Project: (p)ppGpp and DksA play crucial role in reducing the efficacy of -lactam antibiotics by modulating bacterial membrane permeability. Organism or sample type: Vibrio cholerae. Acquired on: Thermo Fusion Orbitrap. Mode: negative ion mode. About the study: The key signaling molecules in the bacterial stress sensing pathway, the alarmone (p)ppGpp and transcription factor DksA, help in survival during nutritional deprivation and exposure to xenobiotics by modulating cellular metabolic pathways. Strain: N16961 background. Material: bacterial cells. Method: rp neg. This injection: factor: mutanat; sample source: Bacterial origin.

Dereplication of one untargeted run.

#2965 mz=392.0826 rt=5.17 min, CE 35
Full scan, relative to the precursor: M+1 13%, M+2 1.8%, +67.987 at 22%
84.967 (4), 119.947 (7), 133.015 (13), 134.035 (8, C6H4N3O-), 140.111 (4), 150.042 (100, C5H4N5O-), 164.058 (20, C6H6N5O-), 192.053 (34, C7H6N5O2-), 204.052 (10, C8H6N5O2- loss of C5H9NaO6), 228.053 (4, C10H6N5O2- loss of C3H9NaO6), 264.074 (4), 282.083 (20, C10H12N5O5- loss of C3H3NaO3), 324.095 (75, C12H14N5O6- loss of CHNaO2), 335.007 (4), 387.198 (4)
-> The ion is C13H15N5NaO8-. Another ion of the same compound would help confirm this. Confidence 0.98.

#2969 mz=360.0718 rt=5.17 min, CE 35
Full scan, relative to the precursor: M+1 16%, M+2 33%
55.915 (9), 61.988 (13), 78.969 (10), 95.873 (10), 133.015 (28), 150.042 (100, C5H4N5O-), 189.953 (9), 192.052 (18, C7H6N5O2- loss of C5H9ClO4), 282.083 (11, C10H12N5O5- loss of C2H3ClO), 290.293 (10), 324.094 (67, C12H14N5O6- loss of HCl), 346.920 (11)
-> The ion is C12H15ClN5O6-. Confidence 0.99.

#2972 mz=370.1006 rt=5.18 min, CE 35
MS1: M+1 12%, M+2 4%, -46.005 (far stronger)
50.912 (1), 81.976 (1), 107.036 (2), 108.020 (3), 109.923 (2), 133.015 (19), 134.035 (4), 134.834 (1), 150.042 (100, C5H4N5O-), 164.058 (11, C6H6N5O-), 176.933 (1), 192.052 (22, C7H6N5O2- loss of C6H10O6), 204.053 (5, C8H6N5O2- loss of C5H10O6), 204.083 (1), 246.063 (2), 264.073 (2), 282.084 (12, C10H12N5O5- loss of C3H4O3), 324.095 (49, C12H14N5O6- loss of CH2O2), 325.098 (2)
-> The ion is C13H16N5O8-. Confidence 1.00.

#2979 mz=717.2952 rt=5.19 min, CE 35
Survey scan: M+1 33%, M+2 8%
72.981 (2), 88.040 (9, C3H6NO2-), 112.041 (3, C5H6NO2-), 127.051 (4, C5H7N2O2-), 128.035 (16, C5H6NO3-), 129.067 (5, C5H9N2O2-), 141.067 (2, C6H9N2O2-), 143.082 (2, C6H11N2O2-), 146.966 (2), 156.113 (3, C7H14N3O-), 169.141 (2), 171.077 (3, C7H11N2O3-), 189.088 (3, C7H13N2O4-), 202.072 (3, C8H12NO5-), 216.134 (3, C9H18N3O3-), 235.219 (2, C15H27N2-), 238.120 (9, C11H16N3O3-), 260.125 (7, C10H18N3O5-), 263.306 (2), 282.110 (11, C12H16N3O5-), 345.130 (5), 371.157 (18, C15H23N4O7-), 372.140 (2, C15H22N3O8-), 389.168 (5, C15H25N4O8-), 457.196 (10), 696.236 (2), 699.285 (7, C29H43N6O14- loss of H2O), 717.294 (100, precursor)
-> Likely formula C29H46N6O15 ([M-H]-, ion C29H45N6O15-). Confidence 0.92.

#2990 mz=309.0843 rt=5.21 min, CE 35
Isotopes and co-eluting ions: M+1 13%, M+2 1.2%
59.013 (3), 79.030 (3), 92.025 (9, C4H2N3-), 106.041 (5, C5H4N3-), 106.044 (1), 108.020 (4, C4H2N3O-), 108.024 (1), 134.023 (8), 135.031 (100, C5H3N4O- loss of C7H10O5), 149.047 (65, C6H5N4O- loss of C6H8O5), 160.051 (2), 173.047 (1), 175.062 (2), 177.041 (90, C7H5N4O2- loss of C5H8O4), 203.057 (2), 204.040 (2), 231.052 (6, C10H7N4O3- loss of C2H6O3), 249.063 (3), 267.073 (11, C10H11N4O5- loss of C2H2O), 309.084 (9, precursor)
-> The ion is C12H13N4O6-. Confidence 1.00.

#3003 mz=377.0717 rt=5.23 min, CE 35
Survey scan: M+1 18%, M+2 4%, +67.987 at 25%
52.902 (12), 60.040 (14), 67.059 (13), 110.884 (15), 135.031 (56, C5H3N4O-), 149.046 (35, C6H5N4O-), 177.042 (100, C7H5N4O2-), 267.073 (18, C10H11N4O5- loss of C3H3NaO3), 309.084 (53, C12H13N4O6- loss of CHNaO2), 310.939 (14)
-> Likely formula C12H14N4O6 ([M-H+HCOONa]-, ion C13H14N4NaO8-). Another ion of the same compound would help confirm this. Confidence 0.93.

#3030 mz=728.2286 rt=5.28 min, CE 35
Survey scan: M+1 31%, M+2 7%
84.045 (1), 102.056 (11, C4H8NO2-), 120.045 (4), 127.051 (2), 128.035 (100, C5H6NO3-), 133.051 (3), 146.046 (34, C5H8NO4-), 164.035 (22, C8H6NO3-), 169.098 (3), 176.057 (34, C7H6N5O-), 195.077 (7, C9H11N2O3-), 203.082 (3), 213.066 (5, C12H9N2O2-), 213.088 (2), 231.077 (5, C12H11N2O3-), 239.067 (13), 257.078 (10, C10H13N2O6-), 275.067 (34, C13H11N2O5-), 275.088 (11, C10H15N2O7-), 287.089 (4), 293.078 (2), 452.132 (12), 551.162 (3), 581.174 (3), 599.187 (5), 617.209 (2), 710.217 (11, C30H32N9O12- loss of H2O), 728.228 (63, precursor)
-> Likely formula C30H35N9O13 ([M-H]-, ion C30H34N9O13-). Confidence 0.97.

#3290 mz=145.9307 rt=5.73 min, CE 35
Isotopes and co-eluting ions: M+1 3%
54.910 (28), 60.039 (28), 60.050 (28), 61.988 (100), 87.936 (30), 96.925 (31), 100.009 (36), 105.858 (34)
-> No annotation.

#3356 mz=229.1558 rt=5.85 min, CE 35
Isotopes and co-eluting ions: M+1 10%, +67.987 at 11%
92.927 (12), 115.087 (14, C5H11N2O- loss of C6H10O2), 130.087 (47, C6H12NO2- loss of C5H9NO), 138.964 (27), 154.959 (14), 182.954 (14), 185.166 (40, C10H21N2O- loss of CO2), 229.155 (100, precursor)
-> Likely formula C11H22N2O3 ([M-H]-, ion C11H21N2O3-). Confidence 0.98.
Chance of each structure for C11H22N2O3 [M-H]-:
  Valylleucine, CC(C)CC(NC(=O)C(N)C(C)C)C(=O)O, p=23%
  ValylIsoleucine, CCC(C)C(NC(=O)C(N)C(C)C)C(=O)O, p=13%
  2-(5-aminopentanoylamino)-4-methylpentanoic acid, CC(C)CC(NC(=O)CCCCN)C(=O)O, p=5%
  none of these, p=59%

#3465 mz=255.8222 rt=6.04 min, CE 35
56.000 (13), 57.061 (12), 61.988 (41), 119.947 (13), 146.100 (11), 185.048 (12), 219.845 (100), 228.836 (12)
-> No annotation.

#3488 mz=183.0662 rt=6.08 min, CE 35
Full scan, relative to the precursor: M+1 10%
55.914 (14), 97.066 (32, C6H9O- loss of C3H2O3), 101.057 (16), 110.037 (36, C6H6O2-•), 121.065 (48, C8H9O- loss of CH2O3), 124.053 (21, C7H8O2-•), 139.076 (100, C8H11O2- loss of CO2)
-> Likely formula C9H12O4 ([M-H]-, ion C9H11O4-). Confidence 0.97.

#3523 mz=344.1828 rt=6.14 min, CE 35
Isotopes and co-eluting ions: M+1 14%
61.988 (56), 80.949 (17), 116.071 (35, C5H10NO2-), 126.068 (16), 128.035 (46, C5H6NO3-), 130.140 (16), 171.008 (16), 171.150 (24, C9H19N2O- loss of C6H7NO5), 183.113 (32, C9H15N2O2- loss of C6H11NO4), 198.945 (15), 209.093 (66, C10H13N2O3- loss of C5H13NO3), 215.140 (33, C10H19N2O3- loss of C5H7NO3), 217.206 (16), 219.124 (16, C10H19O5- loss of C5H7N3O), 227.103 (30, C10H15N2O4- loss of C5H11NO2), 326.172 (38, C15H24N3O5- loss of H2O), 344.182 (100, precursor)
-> The ion is C15H26N3O6-. Confidence 1.00.

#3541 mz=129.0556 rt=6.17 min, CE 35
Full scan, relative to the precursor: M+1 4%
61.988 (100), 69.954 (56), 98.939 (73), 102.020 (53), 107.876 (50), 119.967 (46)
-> Unknown.

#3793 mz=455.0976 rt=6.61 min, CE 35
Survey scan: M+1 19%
78.959 (49, O3P- metaphosphate), 96.969 (100, H2O4P- dihydrogen phosphate), 138.979 (3, C2H4O5P-), 198.067 (1, C11H8N3O-), 199.001 (10, C4H8O7P- (piece *C(O)C(O)C(O)COP(=O)(O)O)), 212.083 (6, C12H10N3O-), 213.017 (13, C5H10O7P- (piece *CC(O)C(O)C(O)COP(=O)(O)O)), 241.073 (8, C12H9N4O2- (piece *n1c2nc(=O)[nH]c(=O)c-2nc2cc(C)c(C)cc21)), 255.089 (8, C13H11N4O2- (piece *Cn1c2nc(=O)[nH]c(=O)c-2nc2cc(C)c(C)cc21)), 455.097 (30, precursor)
-> Level 2: flavin mononucleotide | C17H21N4O9P | [M-H]- | Cc1cc2nc3c(=O)[nH]c(=O)nc-3n(CC(O)C(O)C(O)COP(=O)(O)O)c2cc1C

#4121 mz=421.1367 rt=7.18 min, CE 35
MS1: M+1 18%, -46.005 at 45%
124.140 (2), 151.923 (4), 212.082 (12, C12H10N3O-), 213.753 (2), 255.089 (100, C13H11N4O2- loss of C5H10O6), 256.092 (5), 336.744 (3), 340.797 (2), 375.131 (3)
-> The ion is C18H21N4O8-. Confidence 1.00.

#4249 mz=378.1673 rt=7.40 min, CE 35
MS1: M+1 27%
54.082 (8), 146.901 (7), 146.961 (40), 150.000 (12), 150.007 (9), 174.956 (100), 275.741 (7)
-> No confident match or formula.

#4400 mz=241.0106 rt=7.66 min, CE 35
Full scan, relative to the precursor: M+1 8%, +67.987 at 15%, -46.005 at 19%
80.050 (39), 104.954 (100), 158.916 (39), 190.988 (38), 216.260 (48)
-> No annotation.

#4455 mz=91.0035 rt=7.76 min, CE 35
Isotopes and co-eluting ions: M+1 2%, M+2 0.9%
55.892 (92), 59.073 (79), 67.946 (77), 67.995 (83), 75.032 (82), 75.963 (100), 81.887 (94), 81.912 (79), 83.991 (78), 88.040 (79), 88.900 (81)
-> No annotation.

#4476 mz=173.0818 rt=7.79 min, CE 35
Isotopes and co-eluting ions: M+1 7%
57.034 (8, C3H5O- loss of C5H8O3), 70.007 (5), 83.050 (28, C5H7O- loss of C3H6O3), 104.954 (6), 109.066 (8, C7H9O- loss of CH2O2 + H2O), 111.081 (100, C7H11O- loss of CH2O3), 128.877 (9), 173.082 (31, precursor)
-> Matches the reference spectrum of Suberic acid. Formula C8H14O4, ion [M-H]-, structure O=C(O)CCCCCCC(=O)O.

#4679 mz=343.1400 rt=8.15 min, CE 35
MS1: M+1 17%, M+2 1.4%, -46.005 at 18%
59.013 (10, C2H3O2-), 61.988 (26), 66.897 (6), 71.013 (17, C3H3O2-), 73.029 (22, C3H5O2-), 76.952 (7), 85.029 (11, C4H5O2-), 97.029 (10, C5H5O2-), 99.013 (6), 101.024 (31, C4H5O3-), 114.963 (7), 125.105 (6), 126.161 (6), 163.061 (51, C6H11O5- loss of C10H12O3), 204.992 (6), 297.134 (100, C15H21O6- loss of CH2O2)
-> The ion is C16H23O8-. Confidence 1.00.
